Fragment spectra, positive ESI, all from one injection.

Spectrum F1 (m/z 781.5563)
337.2541,156 C24H33O+
355.2630,880 C24H35O2+
356.2676,196
357.2717,42
373.2741,291 C24H37O3+
374.2759,64
391.2853,999 C24H39O4+
392.2896,264
393.2897,59
Composition C48H77O8+; not identified further. RT = 348 s

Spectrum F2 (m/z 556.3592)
120.0813,269 C8H10N+
136.0788,161
161.1324,149 C12H17+
166.0870,999 C9H12NO2+
167.0907,158
171.1163,120 C13H15+
175.1090,118
182.0830,121
209.1316,230 C16H17+
215.1814,187
225.1709,196
227.1468,203
241.1998,172
248.1291,360 C14H18NO3+
319.2423,260 C24H31+
337.2538,694 C24H33O+
338.2639,120
502.3377,260
[M+H]+ of C33H49NO6. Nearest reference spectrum Phe-CA, CC(CCC(=O)NC(Cc1ccccc1)C(=O)O)C1CCC2C3C(O)CC4CC(O)CCC4(C)C3CC(O)C12C; the fit is partial, so an isomer is as likely. RT = 348 s

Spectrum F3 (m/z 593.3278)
124.0775,41
180.1019,999 C10H14NO2+
181.1024,109
301.1562,47
303.1685,347 C17H23N2O3+
304.1757,117 C14H26NO6+
343.1660,270
344.1714,74
468.2473,119 C26H34N3O5+
Ion C33H45N4O6+, likely [M+H]+ of C33H44N4O6; structure open. RT = 351 s.
Chance of each structure for C33H44N4O6 [M+H]+: 47% Urobilinogen, CCC1=C(C)C(Cc2[nH]c(Cc3[nH]c(CC4NC(=O)C(C)=C4CC)c(C)c3CCC(=O)O)c(CCC(=O)O)c2C)NC1=O; 14% CCC1=C(C)C(Cc2[nH]c(Cc3[nH]c(CC4NC(=O)C(CC)=C4C)c(C)c3CCC(=O)O)c(CCC(=O)O)c2C)NC1=O; 39% none of these

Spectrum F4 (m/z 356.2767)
81.0723,85
85.0288,999 C4H5O2+
99.0479,60
109.0664,51
109.1020,66 C8H13+
111.0815,78
115.0576,70
121.0950,58
131.0857,74 C10H11+
135.1124,74
144.1005,164 C7H14NO2+
145.0992,64
151.1139,51
203.1423,49
212.1541,46
296.1464,50
297.2025,180 C17H29O4+ loss of C3H9N
299.1535,48
[M+H]+ of CAR 13:1, C20H37NO4 (rule-based lipid annotation). The chain is known only by its carbons and double bonds. RT = 356 s

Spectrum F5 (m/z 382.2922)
85.0290,999 C4H5O2+
91.0568,88
95.0870,103
107.0768,58
109.1029,371
110.1087,78
111.1187,64
119.0890,87
121.1019,149 C9H13+
123.1153,191 C9H15+
129.0747,120
133.1032,141
144.0996,466
145.1048,92
147.1116,55
157.0999,54 C12H13+
203.1745,78
382.2879,155
Composition C22H40NO4+; not identified further. RT = 362 s

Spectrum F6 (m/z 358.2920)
85.0295,999 C4H5O2+
93.0703,53 C7H9+
95.0848,59 C7H11+
107.0850,125 C8H11+
109.0987,56
119.0866,109
121.0993,82
133.1005,97 C10H13+
135.1174,125 C10H15+
144.1009,142 C7H14NO2+
147.1170,111 C11H15+
159.1169,44 C12H15+
161.1316,56 C12H17+
175.1497,59
197.1901,46 C13H25O+
215.1762,41
358.2914,70 C20H40NO4+ precursor
Composition C20H40NO4+; not identified further. Class: Fatty Acyls. RT = 373 s

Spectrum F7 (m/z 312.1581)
103.0543,206 C8H7+
105.0340,451 C7H5O+
105.0552,45 C4H9O3+
115.0542,134 C9H7+
123.0761,48
131.0451,66
141.0699,999 C11H9+
142.0717,144
149.0598,553 C9H9O2+
159.0377,65
161.0944,43 C11H13O+
168.0584,63
169.0629,605 C12H9O+
170.0693,59
197.0587,179 C13H9O2+
199.0747,45 C13H11O2+
227.0637,145
Composition C19H22NO3+; not identified further. RT = 382 s

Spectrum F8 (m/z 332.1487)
105.0339,766 C7H5O+ benzoyl
149.0587,999 C9H9O2+
150.0624,144
C18H18O5, seen as [M+NH4]+; assigned to Diethylene glycol dibenzoate, O=C(OCCOCCOC(=O)c1ccccc1)c1ccccc1. RT = 383 s.
Chance of each structure for C18H18O5 [M+NH4]+: 96% Diethylene glycol dibenzoate, O=C(OCCOCCOC(=O)c1ccccc1)c1ccccc1; 4% none of these

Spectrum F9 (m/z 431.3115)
107.0846,61 C8H11+
109.0994,55
121.1013,105 C9H13+
133.1002,112 C10H13+
145.1006,162 C11H13+
147.1163,151 C11H15+
157.1007,331 C12H13+
159.1163,199 C12H15+
171.1142,125
175.1119,170 C12H15O+
183.1167,55 C14H15+
197.1336,82 C15H17+
211.1455,96
253.1938,999 C19H25+
254.1968,206
271.2045,772 C19H27O+
272.2085,109
413.3055,70
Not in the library, but it fragments like diosgenin (CC1CCC2(OC1)OC1CC3C4CC=C5CC(O)CCC5(C)C4CCC3(C)C1C2C) offset by +15.9949 = +O. So [M+H]+ of C27H42O4. Suggests an extra oxygen (hydroxylated or oxidized form). RT = 418 s

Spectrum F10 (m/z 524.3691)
104.1044,221
111.0652,54
121.0942,45
123.0441,54 C7H7O2+
124.9874,120
147.1143,55
162.1292,50
184.0745,999 C12H10NO+
185.0719,65
207.1020,45 C12H15O3+
267.1263,46
275.1074,60
279.1412,53
280.1559,50 C15H22NO4+
280.2867,53
341.3132,148
354.3226,46
469.3498,46
Composition C26H55NO7P+; not identified further. Class: Glycerophospholipids. RT = 442 s

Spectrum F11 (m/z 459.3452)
137.0954,129 C9H13O+
165.0905,999 C10H13O2+
166.0920,120
Composition C29H47O4+; not identified further. Class: Prenol lipids. RT = 448 s

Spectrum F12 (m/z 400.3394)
81.0705,61 C6H9+
85.0293,999 C4H5O2+
86.0335,78
95.0859,96 C7H11+
97.1021,43 C7H13+
107.0855,77 C8H11+
123.0842,72
129.0860,64
144.1034,194
145.1017,47 C11H13+
177.0926,84
189.0070,53
205.0459,40
239.2310,82
253.1952,42
257.2449,47 C16H33O2+
341.2613,81
400.3381,242 C23H46NO4+ precursor
Composition C23H46NO4+; not identified further. Class: Fatty Acyls. RT = 450 s

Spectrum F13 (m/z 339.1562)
131.0489,148 C9H7O+
147.0431,502 C9H7O2+
159.0428,80 C10H7O2+
175.0397,82 C10H7O3+
203.0327,999 C11H7O4+
204.0381,108
269.3056,45
Level 3: C21H22O4 | [M+H]+ | Bergamottin or isomer | CC(C)=CCCC(C)=CCOc1c2ccoc2cc2oc(=O)ccc12. RT = 474 s

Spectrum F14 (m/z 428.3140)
85.0290,49 C4H5O2+
95.0870,51
103.0534,86 C8H7+
109.1003,80 C8H13+
120.0816,999 C8H10N+
121.0818,120
131.0504,82
149.0631,48
165.0851,41
166.0845,187 C9H12NO2+
311.2917,47
Ion C27H42NO3+, likely [M+H]+ of C27H41NO3; structure open. Class: Carboxylic acids and derivatives. RT = 505 s

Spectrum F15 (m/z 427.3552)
137.0965,70 C9H13O+
149.0966,115 C10H13O+
151.0740,48 C9H11O2+
163.0734,57
163.1095,66
165.0905,999 C10H13O2+
166.0972,85
173.0965,51 C12H13O+
175.1137,59
177.0910,153 C11H13O2+
189.0910,52 C12H13O2+
191.1040,135
203.1086,68
205.1215,132 C13H17O2+
219.1340,50
Composition C29H47O2+; not identified further. RT = 518 s.
Chance of each structure for C29H46O2 [M+H]+: 48% CC(C)=CCCC(C)=CCCC(C)CCCC1(C)CCc2c(C)c(O)c(C)c(C)c2O1; 52% none of these

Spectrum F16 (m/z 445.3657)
137.0946,121 C9H13O+
149.0939,134
157.1019,93 C12H13+
159.1178,93
163.1120,173 C11H15O+
165.0909,999 C10H13O2+
166.0919,96
175.1116,165 C12H15O+
176.0818,83
177.0924,445
177.1256,98 C12H17O+
189.1244,119
191.1063,235 C12H15O2+
203.1047,175 C13H15O2+
205.1209,414 C13H17O2+
206.1236,98
219.1402,123
231.1414,104
Composition C29H49O3+; not identified further. RT = 519 s

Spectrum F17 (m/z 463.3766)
137.0962,60 C9H13O+
149.0954,102 C10H13O+
163.1095,97
165.0907,999 C10H13O2+
166.0911,118
175.1108,68 C12H15O+
177.0905,171 C11H13O2+
185.1312,49 C14H17+
187.1110,50 C13H15O+
189.1256,66 C13H17O+
191.1059,165 C12H15O2+
201.1249,68
203.1052,104 C13H15O2+
205.1203,235 C13H17O2+
219.1358,54 C14H19O2+
220.1442,60
231.1387,56 C15H19O2+
427.3556,76 C29H47O2+ loss of 2 H2O
Ion C29H51O4+, likely [M+H]+ of C29H50O4; structure open. RT = 519 s.
Chance of each structure for C29H50O4 [M+H]+: 22% Cc1c(C)c2c(c(C)c1O)CCC(C)(CCCC(C)CCCC(C)(O)CCCC(C)(C)O)O2; 5% Cc1c(C)c2c(c(C)c1O)CCC(C)(CCCC(C)CC(O)CC(C)CCCC(C)(C)O)O2; 4% CC1=C(C)C(=O)C(CCC(C)(O)CCCC(C)CCCC(C)CCCC(C)CO)=C(C)C1=O; 69% none of these

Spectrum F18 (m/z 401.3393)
109.0650,53 C7H9O+
121.0655,60 C8H9O+
137.0591,999 C8H9O2+
138.0614,83
151.0758,55 C9H11O2+
163.0762,154 C10H11O2+
177.0895,280 C11H13O2+
191.1071,49 C12H15O2+
Composition C27H45O2+; not identified further. Class: Prenol lipids. RT = 527 s.
Chance of each structure for C27H44O2 [M+H]+: 30% CC(=CCCC1(C)CCc2cc(O)cc(C)c2O1)CCCC(C)CCCC(C)C; 70% none of these

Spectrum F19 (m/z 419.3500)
97.0644,93 C6H9O+
135.0793,128 C9H11O+
137.0595,999 C8H9O2+
138.0642,100
157.1001,66 C12H13+
163.0739,92 C10H11O2+
165.0476,45
177.0900,468 C11H13O2+
178.0952,68
183.0755,57
190.8093,48
191.1098,100
205.1239,57
236.0873,45
237.0970,48
355.1935,45
361.2364,47
Ion C27H47O3+, likely [M+H]+ of C27H46O3; structure open. Class: Prenol lipids. RT = 536 s.
Chance of each structure for C27H46O3 [M+H]+: 49% Cc1cc(O)cc2c1OC(C)(CCCC(C)CCCC(C)CCCC(C)CO)CC2; 51% none of these

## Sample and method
The study covers: Homo sapiens, Bacteria
MS platform: Orbitrap Fusion
Preparation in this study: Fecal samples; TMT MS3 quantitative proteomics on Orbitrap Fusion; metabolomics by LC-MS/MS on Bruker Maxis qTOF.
Title: UC Severity Multiomics MSV000082094
Repository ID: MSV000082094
